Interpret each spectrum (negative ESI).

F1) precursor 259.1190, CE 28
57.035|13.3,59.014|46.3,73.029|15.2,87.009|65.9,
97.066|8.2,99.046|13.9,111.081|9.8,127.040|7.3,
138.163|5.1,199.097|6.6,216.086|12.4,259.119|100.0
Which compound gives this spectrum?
Ion formula C12H19O6-; adduct and structure open. (p = 1.00). RT = 5.1 min.
Annotated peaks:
- m/z 259.119 C12H19O6- precursor
- m/z 199.097 C10H15O4- loss of C2H4O2
- m/z 127.040 C6H7O3-
- m/z 111.081 C7H11O-
- m/z 99.046 C5H7O2-
- m/z 97.066 C6H9O-
- m/z 87.009 C3H3O3-
- m/z 73.029 C3H5O2-
- m/z 59.014 C2H3O2-
- m/z 57.035 C3H5O-

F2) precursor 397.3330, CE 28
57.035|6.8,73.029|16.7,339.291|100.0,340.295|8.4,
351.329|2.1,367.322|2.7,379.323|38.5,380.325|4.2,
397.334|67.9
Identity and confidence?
Ion formula C24H45O4-; adduct and structure open. (p = 1.00). RT = 5.2 min.
Annotated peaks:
- m/z 397.334 C24H45O4- precursor
- m/z 379.323 C24H43O3- loss of H2O
- m/z 339.291 C21H39O3- loss of C3H6O
- m/z 73.029 C3H5O2-
- m/z 57.035 C3H5O-

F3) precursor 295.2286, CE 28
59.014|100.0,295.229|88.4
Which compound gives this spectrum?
Ion formula C18H31O3-; adduct and structure open. (p = 0.99). RT = 5.2 min.
Annotated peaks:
- m/z 295.229 C18H31O3- precursor
- m/z 59.014 C2H3O2-

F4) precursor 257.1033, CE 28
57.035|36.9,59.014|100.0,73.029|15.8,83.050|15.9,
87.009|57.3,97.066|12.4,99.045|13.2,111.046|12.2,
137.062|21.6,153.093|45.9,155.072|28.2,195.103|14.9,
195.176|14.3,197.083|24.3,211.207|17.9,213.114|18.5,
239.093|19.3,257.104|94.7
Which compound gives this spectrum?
Ion formula C12H17O6-; adduct and structure open. (p = 0.99). RT = 5.2 min.
Annotated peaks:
- m/z 257.104 C12H17O6- precursor
- m/z 239.093 C12H15O5- loss of H2O
- m/z 213.114 C11H17O4- loss of CO2
- m/z 197.083 C10H13O4- loss of C2H4O2
- m/z 195.103 C11H15O3- loss of CH2O3
- m/z 155.072 C8H11O3-
- m/z 153.093 C9H13O2-
- m/z 137.062 C8H9O2-
- m/z 111.046 C6H7O2-
- m/z 99.045 C5H7O2-
- m/z 97.066 C6H9O-
- m/z 87.009 C3H3O3-
- m/z 83.050 C5H7O-
- m/z 73.029 C3H5O2-
- m/z 59.014 C2H3O2-
- m/z 57.035 C3H5O-

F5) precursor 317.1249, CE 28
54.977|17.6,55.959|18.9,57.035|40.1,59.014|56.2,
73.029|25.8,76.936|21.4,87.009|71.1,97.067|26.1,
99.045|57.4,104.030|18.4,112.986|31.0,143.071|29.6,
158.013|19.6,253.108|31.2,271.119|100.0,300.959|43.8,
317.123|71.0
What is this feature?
Ion formula C14H21O8-; adduct and structure open. (p = 0.94). RT = 5.2 min.
Annotated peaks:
- m/z 317.123 C14H21O8- precursor
- m/z 271.119 C13H19O6- loss of CH2O2
- m/z 253.108 C13H17O5- loss of CH2O2 + H2O
- m/z 143.071 C7H11O3-
- m/z 99.045 C5H7O2-
- m/z 97.067 C6H9O-
- m/z 87.009 C3H3O3-
- m/z 73.029 C3H5O2-
- m/z 59.014 C2H3O2-
- m/z 57.035 C3H5O-

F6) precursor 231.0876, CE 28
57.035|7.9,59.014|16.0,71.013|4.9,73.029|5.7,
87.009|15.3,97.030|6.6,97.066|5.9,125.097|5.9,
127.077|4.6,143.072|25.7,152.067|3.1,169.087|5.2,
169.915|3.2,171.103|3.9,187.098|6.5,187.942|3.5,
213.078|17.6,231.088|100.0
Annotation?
Ion formula C10H15O6-; adduct and structure open. (p = 1.00). RT = 5.2 min.
Annotated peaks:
- m/z 231.088 C10H15O6- precursor
- m/z 213.078 C10H13O5- loss of H2O
- m/z 187.098 C9H15O4- loss of CO2
- m/z 169.087 C9H13O3- loss of CH2O3
- m/z 143.072 C7H11O3- loss of C3H4O3
- m/z 127.077 C7H11O2-
- m/z 125.097 C8H13O-
- m/z 97.066 C6H9O-
- m/z 97.030 C5H5O2-
- m/z 87.009 C3H3O3-
- m/z 73.029 C3H5O2-
- m/z 71.013 C3H3O2-
- m/z 59.014 C2H3O2-
- m/z 57.035 C3H5O-

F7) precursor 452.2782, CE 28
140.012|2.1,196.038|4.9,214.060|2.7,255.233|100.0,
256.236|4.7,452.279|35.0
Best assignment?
Fragments are those of a lysophosphatidylethanolamine. Mass fits LPE 16:0, C21H44NO7P, as [M-H]-. RT = 5.2 min.
Annotated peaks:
- m/z 452.279 C21H43NO7P- precursor
- m/z 255.233 C16H31O2-
- m/z 196.038 C5H11NO5P-

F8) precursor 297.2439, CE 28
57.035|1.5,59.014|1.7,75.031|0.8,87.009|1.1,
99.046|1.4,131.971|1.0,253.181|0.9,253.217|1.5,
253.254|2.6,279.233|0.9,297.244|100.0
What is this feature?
Ion formula C18H33O3-; adduct and structure open. (p = 0.99). RT = 5.3 min.
Annotated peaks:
- m/z 297.244 C18H33O3- precursor
- m/z 279.233 C18H31O2- loss of H2O
- m/z 253.254 C17H33O- loss of CO2
- m/z 253.217 C16H29O2- loss of C2H4O
- m/z 253.181 C15H25O3- loss of C3H8
- m/z 99.046 C5H7O2-
- m/z 87.009 C3H3O3-
- m/z 59.014 C2H3O2-
- m/z 57.035 C3H5O-

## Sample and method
Species: Mus musculus
MS platform: Thermo Q Exactive HF hybrid Orbitrap
Material: liver
Medium: standard chow diet
Dataset: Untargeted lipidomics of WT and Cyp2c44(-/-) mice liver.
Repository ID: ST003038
